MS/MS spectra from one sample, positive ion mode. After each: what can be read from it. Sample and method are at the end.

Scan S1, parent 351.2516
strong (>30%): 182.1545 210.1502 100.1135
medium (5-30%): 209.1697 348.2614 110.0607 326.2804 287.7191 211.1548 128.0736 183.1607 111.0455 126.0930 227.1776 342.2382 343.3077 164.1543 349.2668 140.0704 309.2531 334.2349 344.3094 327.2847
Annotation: Unassigned. Observed at 228 s.

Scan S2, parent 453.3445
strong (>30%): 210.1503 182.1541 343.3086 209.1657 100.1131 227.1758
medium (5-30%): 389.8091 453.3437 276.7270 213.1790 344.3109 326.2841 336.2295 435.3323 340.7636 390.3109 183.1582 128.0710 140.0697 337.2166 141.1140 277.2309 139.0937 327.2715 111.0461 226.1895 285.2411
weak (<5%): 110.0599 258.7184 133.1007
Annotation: The ion is C24H45N4O4+. Confidence 1.00. Observed at 240 s.
Peaks:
  100.1131 C6H14N+
  110.0599 C6H8NO+
  111.0461 C6H7O2+
  128.0710 C6H10NO2+
  133.1007 C10H13+
  141.1140 C6H13N4+
  209.1657 C12H21N2O+
  210.1503 C12H20NO2+
  227.1758 C12H23N2O2+
  277.2309 C17H29N2O+
  336.2295 C18H30N3O3+
  337.2166 C18H29N2O4+
  343.3086 C18H39N4O2+
  390.3109 C23H40N3O2+ loss of CH5NO2
  435.3323 C24H43N4O3+ loss of H2O
  453.3437 C24H45N4O4+ (precursor)

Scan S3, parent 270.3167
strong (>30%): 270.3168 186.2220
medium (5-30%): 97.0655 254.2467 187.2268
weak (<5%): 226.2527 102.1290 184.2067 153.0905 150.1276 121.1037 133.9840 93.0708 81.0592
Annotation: The ion is C18H40N+. Confidence 0.99. Observed at 727 s.
Peaks:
  102.1290 C6H16N+
  184.2067 C12H26N+ loss of C6H14
  186.2220 C12H28N+ loss of C6H12
  226.2527 C15H32N+ loss of C3H8
  270.3168 C18H40N+ (precursor)

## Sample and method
Source given for the study: fish gut microbiome
Acquired on: maXis
This injection: method: maXis LC-MS/MS; material: gut microbiome culture with seaweed
Data set: Seaweed Digestion Cultures
Tags: fish, seaweed, metabolomics
